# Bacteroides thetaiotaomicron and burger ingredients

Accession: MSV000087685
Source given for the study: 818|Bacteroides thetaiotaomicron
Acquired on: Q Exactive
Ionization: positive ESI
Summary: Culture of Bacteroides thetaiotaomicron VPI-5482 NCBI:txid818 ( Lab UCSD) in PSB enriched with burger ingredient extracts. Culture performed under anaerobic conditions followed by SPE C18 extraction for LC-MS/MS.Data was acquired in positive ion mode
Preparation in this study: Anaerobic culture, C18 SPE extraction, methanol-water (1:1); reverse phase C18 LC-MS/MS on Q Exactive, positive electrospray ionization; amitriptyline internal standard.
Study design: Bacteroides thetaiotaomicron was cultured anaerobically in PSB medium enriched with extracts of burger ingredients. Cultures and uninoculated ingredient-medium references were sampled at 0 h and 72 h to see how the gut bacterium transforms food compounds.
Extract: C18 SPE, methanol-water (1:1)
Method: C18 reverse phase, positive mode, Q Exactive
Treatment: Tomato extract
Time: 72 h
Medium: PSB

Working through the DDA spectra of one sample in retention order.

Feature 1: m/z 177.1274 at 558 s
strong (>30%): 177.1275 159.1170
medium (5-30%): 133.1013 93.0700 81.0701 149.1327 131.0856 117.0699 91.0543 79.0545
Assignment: The ion is C12H17O+.
Peak assignments: 79.0545: C6H7+ | 81.0701: C6H9+ | 91.0543: C7H7+ | 93.0700: C7H9+ | 117.0699: C9H9+ | 131.0856: C10H11+ | 133.1013: C10H13+ | 149.1327: C11H17+ | 159.1170: C12H15+ | 177.1275: precursor

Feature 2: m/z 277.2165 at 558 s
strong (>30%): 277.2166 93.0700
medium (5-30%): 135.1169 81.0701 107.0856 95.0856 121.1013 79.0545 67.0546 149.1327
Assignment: The ion is C18H29O2+.
Peak assignments: 67.0546: C5H7+ | 79.0545: C6H7+ | 81.0701: C6H9+ | 93.0700: C7H9+ | 95.0856: C7H11+ | 107.0856: C8H11+ | 121.1013: C9H13+ | 135.1169: C10H15+ | 149.1327: C11H17+ | 277.2166: precursor

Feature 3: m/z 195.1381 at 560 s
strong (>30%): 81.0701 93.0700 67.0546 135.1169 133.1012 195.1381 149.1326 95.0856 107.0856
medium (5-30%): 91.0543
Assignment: The ion is C12H19O2+.
Peak assignments: 67.0546: C5H7+ | 81.0701: C6H9+ | 91.0543: C7H7+ | 93.0700: C7H9+ | 95.0856: C7H11+ | 107.0856: C8H11+ | 133.1012: C10H13+ | 135.1169: C10H15+ | 149.1326: C11H17+ | 195.1381: precursor

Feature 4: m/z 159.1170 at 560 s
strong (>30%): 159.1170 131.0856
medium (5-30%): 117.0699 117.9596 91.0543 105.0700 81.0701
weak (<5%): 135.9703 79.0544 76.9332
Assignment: The ion is C12H15+.
Peak assignments: 79.0544: C6H7+ | 81.0701: C6H9+ | 91.0543: C7H7+ | 105.0700: C8H9+ | 117.0699: C9H9+ | 131.0856: C10H11+ | 159.1170: precursor

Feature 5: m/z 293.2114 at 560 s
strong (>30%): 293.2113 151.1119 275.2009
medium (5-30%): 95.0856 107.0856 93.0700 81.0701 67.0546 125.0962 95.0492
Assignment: The ion is C18H29O3+. Possibly formed in the source.
Peak assignments: 67.0546: C5H7+ | 81.0701: C6H9+ | 93.0700: C7H9+ | 95.0492: C6H7O+ | 95.0856: C7H11+ | 107.0856: C8H11+ | 125.0962: C8H13O+ | 151.1119: C10H15O+ | 275.2009: C18H27O2+ | 293.2113: precursor

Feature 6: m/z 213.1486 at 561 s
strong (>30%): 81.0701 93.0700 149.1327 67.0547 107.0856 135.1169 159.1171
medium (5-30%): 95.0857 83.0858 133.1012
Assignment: The ion is C12H21O3+.
Peak assignments: 67.0547: C5H7+ | 81.0701: C6H9+ | 83.0858: C6H11+ | 93.0700: C7H9+ | 95.0857: C7H11+ | 107.0856: C8H11+ | 133.1012: C10H13+ | 135.1169: C10H15+ | 149.1327: C11H17+ | 159.1171: C12H15+

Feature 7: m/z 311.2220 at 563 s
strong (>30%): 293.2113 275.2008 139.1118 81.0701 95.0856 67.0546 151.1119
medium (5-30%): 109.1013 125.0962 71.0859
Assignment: The ion is C18H31O4+.
Peak assignments: 67.0546: C5H7+ | 71.0859: C5H11+ | 81.0701: C6H9+ | 95.0856: C7H11+ | 109.1013: C8H13+ | 125.0962: C8H13O+ | 139.1118: C9H15O+ | 151.1119: C10H15O+ | 275.2008: C18H27O2+ | 293.2113: C18H29O3+

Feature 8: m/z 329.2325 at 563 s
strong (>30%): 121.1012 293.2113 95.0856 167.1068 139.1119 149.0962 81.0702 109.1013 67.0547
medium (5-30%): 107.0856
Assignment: The ion is C18H33O5+.
Peak assignments: 67.0547: C5H7+ | 81.0702: C6H9+ | 95.0856: C7H11+ | 107.0856: C8H11+ | 109.1013: C8H13+ | 121.1012: C9H13+ | 139.1119: C9H15O+ | 149.0962: C10H13O+ | 167.1068: C10H15O2+ | 293.2113: C18H29O3+

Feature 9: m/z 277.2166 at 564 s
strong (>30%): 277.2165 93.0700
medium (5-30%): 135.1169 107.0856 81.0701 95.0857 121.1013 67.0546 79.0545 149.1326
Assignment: The ion is C18H29O2+. Possibly formed in the source.
Peak assignments: 67.0546: C5H7+ | 79.0545: C6H7+ | 81.0701: C6H9+ | 93.0700: C7H9+ | 95.0857: C7H11+ | 107.0856: C8H11+ | 121.1013: C9H13+ | 135.1169: C10H15+ | 149.1326: C11H17+ | 277.2165: precursor

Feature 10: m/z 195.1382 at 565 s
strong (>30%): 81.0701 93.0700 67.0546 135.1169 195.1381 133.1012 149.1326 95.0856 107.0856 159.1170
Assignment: The ion is C12H19O2+.
Peak assignments: 67.0546: C5H7+ | 81.0701: C6H9+ | 93.0700: C7H9+ | 95.0856: C7H11+ | 107.0856: C8H11+ | 133.1012: C10H13+ | 135.1169: C10H15+ | 149.1326: C11H17+ | 159.1170: C12H15+ | 195.1381: precursor

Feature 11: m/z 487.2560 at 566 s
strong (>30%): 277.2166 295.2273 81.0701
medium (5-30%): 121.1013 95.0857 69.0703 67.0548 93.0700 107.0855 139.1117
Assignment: The ion is C24H39O10+.
Peak assignments: 67.0548: C5H7+ | 69.0703: C5H9+ | 81.0701: C6H9+ | 93.0700: C7H9+ | 95.0857: C7H11+ | 107.0855: C8H11+ | 121.1013: C9H13+ | 139.1117: C9H15O+ | 277.2166: C18H29O2+ | 295.2273: C18H31O3+

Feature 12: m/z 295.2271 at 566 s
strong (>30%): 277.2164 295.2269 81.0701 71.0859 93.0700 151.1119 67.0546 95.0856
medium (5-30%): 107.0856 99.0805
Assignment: The ion is C18H31O3+. Likely class: Fatty Acyls.
Peak assignments: 67.0546: C5H7+ | 71.0859: C5H11+ | 81.0701: C6H9+ | 93.0700: C7H9+ | 95.0856: C7H11+ | 99.0805: C6H11O+ | 107.0856: C8H11+ | 151.1119: C10H15O+ | 277.2164: C18H29O2+ | 295.2269: precursor

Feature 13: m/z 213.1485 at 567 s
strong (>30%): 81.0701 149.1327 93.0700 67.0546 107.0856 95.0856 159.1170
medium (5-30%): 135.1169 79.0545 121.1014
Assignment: The ion is C12H21O3+.
Peak assignments: 67.0546: C5H7+ | 79.0545: C6H7+ | 81.0701: C6H9+ | 93.0700: C7H9+ | 95.0856: C7H11+ | 107.0856: C8H11+ | 121.1014: C9H13+ | 135.1169: C10H15+ | 149.1327: C11H17+ | 159.1170: C12H15+

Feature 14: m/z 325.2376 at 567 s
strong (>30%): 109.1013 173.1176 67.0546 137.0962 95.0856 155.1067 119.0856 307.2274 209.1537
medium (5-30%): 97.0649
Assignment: The ion is C19H33O4+.
Peak assignments: 67.0546: C5H7+ | 95.0856: C7H11+ | 97.0649: C6H9O+ | 109.1013: C8H13+ | 119.0856: C9H11+ | 137.0962: C9H13O+ | 155.1067: C9H15O2+ | 173.1176: C9H17O3+ | 209.1537: C13H21O2+ | 307.2274: C19H31O3+

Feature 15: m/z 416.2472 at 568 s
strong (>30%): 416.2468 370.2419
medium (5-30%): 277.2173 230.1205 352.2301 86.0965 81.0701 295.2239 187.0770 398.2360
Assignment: Ion C21H38NO5S+, likely [M+H]+ of C21H37NO5S; structure open.
Peak assignments: 81.0701: C6H9+ | 86.0965: C5H12N+ | 230.1205: C11H20NO2S+ | 277.2173: C18H29O2+ | 352.2301: C20H34NO2S+ | 370.2419: C20H36NO3S+ | 398.2360: C21H36NO4S+ | 416.2468: precursor

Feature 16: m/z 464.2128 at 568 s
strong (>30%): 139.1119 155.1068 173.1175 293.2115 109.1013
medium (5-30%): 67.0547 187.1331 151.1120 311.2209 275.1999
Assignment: Formula only (level 4): C20H30O11, [M+NH4]+.
Peak assignments: 67.0547: C5H7+ | 109.1013: C8H13+ | 139.1119: C9H15O+ | 151.1120: C10H15O+ | 155.1068: C9H15O2+ | 173.1175: C9H17O3+ | 187.1331: C10H19O3+ | 275.1999: C18H27O2+ | 293.2115: C18H29O3+ | 311.2209: C18H31O4+

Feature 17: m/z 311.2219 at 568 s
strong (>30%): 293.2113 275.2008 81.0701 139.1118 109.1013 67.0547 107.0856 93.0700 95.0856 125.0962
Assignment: The ion is C18H31O4+.
Peak assignments: 67.0547: C5H7+ | 81.0701: C6H9+ | 93.0700: C7H9+ | 95.0856: C7H11+ | 107.0856: C8H11+ | 109.1013: C8H13+ | 125.0962: C8H13O+ | 139.1118: C9H15O+ | 275.2008: C18H27O2+ | 293.2113: C18H29O3+

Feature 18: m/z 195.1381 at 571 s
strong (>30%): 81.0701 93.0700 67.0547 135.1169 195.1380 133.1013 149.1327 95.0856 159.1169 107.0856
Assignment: The ion is C12H19O2+.
Peak assignments: 67.0547: C5H7+ | 81.0701: C6H9+ | 93.0700: C7H9+ | 95.0856: C7H11+ | 107.0856: C8H11+ | 133.1013: C10H13+ | 135.1169: C10H15+ | 149.1327: C11H17+ | 159.1169: C12H15+ | 195.1380: precursor

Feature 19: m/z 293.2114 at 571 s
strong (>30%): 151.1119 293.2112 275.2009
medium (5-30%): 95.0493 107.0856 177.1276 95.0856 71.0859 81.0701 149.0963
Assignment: The ion is C18H29O3+.
Peak assignments: 71.0859: C5H11+ | 81.0701: C6H9+ | 95.0493: C6H7O+ | 95.0856: C7H11+ | 107.0856: C8H11+ | 149.0963: C10H13O+ | 151.1119: C10H15O+ | 177.1276: C12H17O+ | 275.2009: C18H27O2+ | 293.2112: precursor

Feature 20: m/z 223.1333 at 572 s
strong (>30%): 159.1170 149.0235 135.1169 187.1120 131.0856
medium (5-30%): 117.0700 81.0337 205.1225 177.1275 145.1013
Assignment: The ion is C13H19O3+.
Peak assignments: 81.0337: C5H5O+ | 117.0700: C9H9+ | 131.0856: C10H11+ | 135.1169: C10H15+ | 145.1013: C11H13+ | 159.1170: C12H15+ | 177.1275: C12H17O+ | 187.1120: C13H15O+ | 205.1225: C13H17O2+

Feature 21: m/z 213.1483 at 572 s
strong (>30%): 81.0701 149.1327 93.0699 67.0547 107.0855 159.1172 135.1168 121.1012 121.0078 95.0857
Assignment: The ion is C12H21O3+.
Peak assignments: 67.0547: C5H7+ | 81.0701: C6H9+ | 93.0699: C7H9+ | 95.0857: C7H11+ | 107.0855: C8H11+ | 121.1012: C9H13+ | 135.1168: C10H15+ | 149.1327: C11H17+ | 159.1172: C12H15+

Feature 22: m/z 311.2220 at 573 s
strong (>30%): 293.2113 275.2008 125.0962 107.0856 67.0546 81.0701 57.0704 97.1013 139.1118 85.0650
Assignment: The ion is C18H31O4+. Likely class: Fatty Acyls.
Peak assignments: 57.0704: C4H9+ | 67.0546: C5H7+ | 81.0701: C6H9+ | 85.0650: C5H9O+ | 97.1013: C7H13+ | 107.0856: C8H11+ | 125.0962: C8H13O+ | 139.1118: C9H15O+ | 275.2008: C18H27O2+ | 293.2113: C18H29O3+

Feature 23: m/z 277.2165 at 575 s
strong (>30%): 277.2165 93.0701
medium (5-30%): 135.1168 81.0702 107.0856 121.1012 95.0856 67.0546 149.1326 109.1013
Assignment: The ion is C18H29O2+.
Peak assignments: 67.0546: C5H7+ | 81.0702: C6H9+ | 93.0701: C7H9+ | 95.0856: C7H11+ | 107.0856: C8H11+ | 109.1013: C8H13+ | 121.1012: C9H13+ | 135.1168: C10H15+ | 149.1326: C11H17+ | 277.2165: precursor

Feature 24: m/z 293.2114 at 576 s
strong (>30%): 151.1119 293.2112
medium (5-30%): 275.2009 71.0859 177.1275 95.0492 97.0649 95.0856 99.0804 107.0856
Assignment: The ion is C18H29O3+.
Peak assignments: 71.0859: C5H11+ | 95.0492: C6H7O+ | 95.0856: C7H11+ | 97.0649: C6H9O+ | 99.0804: C6H11O+ | 107.0856: C8H11+ | 151.1119: C10H15O+ | 177.1275: C12H17O+ | 275.2009: C18H27O2+ | 293.2112: precursor

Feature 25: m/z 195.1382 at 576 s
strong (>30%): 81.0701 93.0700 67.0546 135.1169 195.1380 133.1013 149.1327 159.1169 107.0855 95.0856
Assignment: The ion is C12H19O2+.
Peak assignments: 67.0546: C5H7+ | 81.0701: C6H9+ | 93.0700: C7H9+ | 95.0856: C7H11+ | 107.0855: C8H11+ | 133.1013: C10H13+ | 135.1169: C10H15+ | 149.1327: C11H17+ | 159.1169: C12H15+ | 195.1380: precursor

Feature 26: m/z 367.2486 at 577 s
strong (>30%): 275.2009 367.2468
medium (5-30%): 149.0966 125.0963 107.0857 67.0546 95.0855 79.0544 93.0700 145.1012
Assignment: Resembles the [M+H-H2O]+ spectrum of FA 18:2;O3 (m/z 311.2217); the precursor differs by +C3H4O. That gives C21H35O5+. The formula is firmer than the structure.
Peak assignments: 67.0546: C5H7+ | 79.0544: C6H7+ | 93.0700: C7H9+ | 95.0855: C7H11+ | 107.0857: C8H11+ | 125.0963: C8H13O+ | 145.1012: C11H13+ | 149.0966: C10H13O+ | 275.2009: C18H27O2+ | 367.2468: precursor

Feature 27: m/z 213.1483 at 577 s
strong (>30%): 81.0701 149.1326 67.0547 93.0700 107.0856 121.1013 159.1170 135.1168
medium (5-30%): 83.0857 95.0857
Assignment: The ion is C12H21O3+.
Peak assignments: 67.0547: C5H7+ | 81.0701: C6H9+ | 83.0857: C6H11+ | 93.0700: C7H9+ | 95.0857: C7H11+ | 107.0856: C8H11+ | 121.1013: C9H13+ | 135.1168: C10H15+ | 149.1326: C11H17+ | 159.1170: C12H15+

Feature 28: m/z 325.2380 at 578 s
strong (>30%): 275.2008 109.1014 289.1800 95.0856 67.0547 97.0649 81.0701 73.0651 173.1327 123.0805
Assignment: The ion is C19H33O4+.
Peak assignments: 67.0547: C5H7+ | 73.0651: C4H9O+ | 81.0701: C6H9+ | 95.0856: C7H11+ | 97.0649: C6H9O+ | 109.1014: C8H13+ | 123.0805: C8H11O+ | 173.1327: C13H17+ | 275.2008: C18H27O2+

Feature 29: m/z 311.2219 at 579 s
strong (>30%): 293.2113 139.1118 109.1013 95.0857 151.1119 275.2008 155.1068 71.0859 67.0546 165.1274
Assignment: The ion is C18H31O4+.
Peak assignments: 67.0546: C5H7+ | 71.0859: C5H11+ | 95.0857: C7H11+ | 109.1013: C8H13+ | 139.1118: C9H15O+ | 151.1119: C10H15O+ | 155.1068: C9H15O2+ | 165.1274: C11H17O+ | 275.2008: C18H27O2+ | 293.2113: C18H29O3+

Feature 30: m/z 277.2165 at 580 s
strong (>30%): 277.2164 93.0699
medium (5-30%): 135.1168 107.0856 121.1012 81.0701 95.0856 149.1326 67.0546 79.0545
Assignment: The ion is C18H29O2+.
Peak assignments: 67.0546: C5H7+ | 79.0545: C6H7+ | 81.0701: C6H9+ | 93.0699: C7H9+ | 95.0856: C7H11+ | 107.0856: C8H11+ | 121.1012: C9H13+ | 135.1168: C10H15+ | 149.1326: C11H17+ | 277.2164: precursor
